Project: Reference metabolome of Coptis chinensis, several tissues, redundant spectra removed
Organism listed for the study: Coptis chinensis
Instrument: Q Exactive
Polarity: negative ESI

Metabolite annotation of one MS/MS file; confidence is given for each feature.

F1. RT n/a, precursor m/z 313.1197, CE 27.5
(106.0661 | 29.39) [C7H8N-]
(120.0454 | 13.70) [C7H6NO-]
(125.0970 | 2.90)
(132.0456 | 3.20)
(136.0768 | 97.31) [C8H10NO-]
(150.0562 | 7.80) [C8H8NO2-]
(180.0661 | 5.10) [C9H10NO3-]
(214.1237 | 13.20) [C14H16NO- (C3HNO3 lost)]
(223.1244 | 18.30) [C15H15N2- (C2H2O4 lost)]
(242.1187 | 39.60) [C15H16NO2- (C2HNO2 lost)]
(251.1190 | 50.29) [C16H15N2O- (CH2O3 lost)]
(251.2019 | 3.10)
(269.1299 | 100.00) [C16H17N2O2- (CO2 lost)]
(313.1196 | 98.88) [C17H17N2O4- (precursor)]
Annotation: Ion formula C17H17N2O4-; adduct and structure open. Likely class: Benzene and substituted derivatives. Confidence 1.00.

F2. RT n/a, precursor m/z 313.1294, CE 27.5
(72.9931 | 10.20) [C2HO3-]
(75.0087 | 100.00) [C2H3O3-]
(151.0400 | 12.70) [C8H7O3-]
(179.0717 | 5.90) [C10H11O3-]
(207.1024 | 3.70)
(313.1296 | 91.50) [C15H21O7- (precursor)]
Annotation: C15H21O7-; most likely C15H22O7 as [M-H]-. No structure assigned. Confidence 0.73.

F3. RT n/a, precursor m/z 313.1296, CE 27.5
(72.9930 | 7.60) [C2HO3-]
(75.0087 | 100.00) [C2H3O3-]
(179.0713 | 3.80)
(207.1031 | 4.70) [C12H15O3-]
(313.1296 | 98.39) [C15H21O7- (precursor)]
Annotation: C15H21O7-; most likely C15H22O7 as [M-H]-. No structure assigned. Confidence 0.74.

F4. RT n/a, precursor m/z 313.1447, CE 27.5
(75.0086 | 7.20) [C2H3O3-]
(146.0373 | 61.18) [C9H6O2-•]
(147.0452 | 45.00) [C9H7O2-]
(148.0169 | 3.40)
(159.0449 | 6.80) [C10H7O2-]
(178.0271 | 4.00)
(199.0770 | 3.30) [C13H11O2-]
(244.0762 | 1.70)
(255.2333 | 6.00)
(267.2694 | 3.70)
(269.1549 | 30.59) [C18H21O2- (CO2 lost)]
(269.1829 | 1.60)
(313.1449 | 100.00) [C19H21O4- (precursor)]
Annotation: Ion formula C19H21O4-; adduct and structure open. Confidence 1.00.

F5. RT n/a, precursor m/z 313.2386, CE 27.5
(58.0058 | 1.70)
(97.0658 | 1.20)
(99.0815 | 13.60) [C6H11O-]
(101.0972 | 1.10)
(127.0763 | 3.10) [C7H11O2-]
(129.0923 | 24.60) [C7H13O2-]
(183.1390 | 37.30) [C11H19O2-]
(195.1392 | 4.70) [C12H19O2-]
(277.2177 | 4.40) [C18H29O2- (2 H2O lost)]
(295.2278 | 11.10) [C18H31O3- (H2O lost)]
(313.2389 | 100.00) [C18H33O4- (precursor)]
Annotation: C18H34O4, seen as [M-H]-: FA 18:1;O2. Class: fatty acid.

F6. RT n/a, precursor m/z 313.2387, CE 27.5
(58.0060 | 1.20)
(99.0816 | 16.89) [C6H11O-]
(127.0766 | 2.40) [C7H11O2-]
(129.0921 | 27.49) [C7H13O2-]
(183.1391 | 53.71) [C11H19O2-]
(195.1391 | 4.30) [C12H19O2-]
(277.2167 | 4.30) [C18H29O2- (2 H2O lost)]
(295.2274 | 8.00) [C18H31O3- (H2O lost)]
(313.2387 | 100.00) [C18H33O4- (precursor)]
Annotation: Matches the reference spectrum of FA 18:1;O2: C18H34O4, ion [M-H]-. Class: fatty acid.

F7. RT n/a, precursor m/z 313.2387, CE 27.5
(125.0972 | 4.00) [C8H13O-]
(127.1130 | 8.40) [C8H15O-]
(155.1079 | 5.40) [C9H15O2-]
(165.0920 | 4.10) [C10H13O2-]
(171.1025 | 9.80) [C9H15O3-]
(183.1029 | 1.60) [C10H15O3-]
(199.0977 | 4.30) [C10H15O4-]
(201.1134 | 73.00) [C10H17O4-]
(277.2177 | 8.10) [C18H29O2- (2 H2O lost)]
(295.2288 | 4.30) [C18H31O3- (H2O lost)]
(313.2390 | 100.00) [C18H33O4- (precursor)]
Annotation: [M-H]- of FA 18:1;O2, C18H34O4; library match, given at the level the spectrum supports. Belongs to fatty acid.

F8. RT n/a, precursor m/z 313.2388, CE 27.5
(94.0247 | 0.50)
(96.9823 | 0.50)
(104.0764 | 0.50)
(125.0971 | 1.00) [C8H13O-]
(127.1129 | 0.90) [C8H15O-]
(155.1077 | 11.00) [C9H15O2-]
(169.1237 | 0.60) [C10H17O2-]
(171.1027 | 5.10) [C9H15O3-]
(251.2027 | 1.00)
(277.2184 | 1.90) [C18H29O2- (2 H2O lost)]
(295.1952 | 1.70)
(295.2276 | 18.40) [C18H31O3- (H2O lost)]
(311.2238 | 0.80)
(313.2386 | 100.00) [C18H33O4- (precursor)]
Annotation: Level 3: related to FA 18:2;O, with +H2O (+18.0106 Da). That gives C18H33O4-. Treat the relationship as a lead only.

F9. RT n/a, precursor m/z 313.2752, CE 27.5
(265.2528 | 2.90)
(283.2643 | 100.00) [C18H35O2- (CH2O lost)]
(313.2751 | 63.82) [C19H37O3- (precursor)]
Annotation: Ion formula C19H37O3-; adduct and structure open. Confidence 0.97.

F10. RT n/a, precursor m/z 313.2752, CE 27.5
(57.0345 | 5.30) [C3H5O-]
(267.2697 | 75.10) [C18H35O- (CH2O2 lost)]
(295.2648 | 3.70) [C19H35O2- (H2O lost)]
(313.2753 | 100.00) [C19H37O3- (precursor)]
Annotation: Ion formula C19H37O3-; adduct and structure open. Confidence 1.00.

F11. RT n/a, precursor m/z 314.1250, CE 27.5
(58.0060 | 3.00)
(71.0137 | 2.90)
(82.0298 | 3.20)
(99.0088 | 100.00) [C4H3O3-]
(99.0815 | 26.00) [C6H11O-]
(110.0248 | 4.50) [C5H4NO2-]
(122.0246 | 3.20)
(127.0763 | 21.40) [C7H11O2-]
(129.0922 | 58.01) [C7H13O2-]
(140.0356 | 3.80)
(170.1196 | 2.80)
(212.1295 | 3.50)
(240.1240 | 2.50)
(314.1255 | 74.02) [C14H20NO7- (precursor)]
Annotation: Formula only (level 4): C14H21NO7, [M-H]-.

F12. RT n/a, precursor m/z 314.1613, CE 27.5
(88.0403 | 100.00) [C3H6NO2-]
(181.1238 | 11.20) [C11H17O2-]
(207.1027 | 24.40) [C12H15O3-]
(225.1134 | 27.49) [C12H17O4- (C3H7NO2 lost)]
(252.1606 | 2.00)
(314.1616 | 79.59) [C15H24NO6- (precursor)]
Annotation: Tentative composition C15H24NO6-. Confidence 0.86.
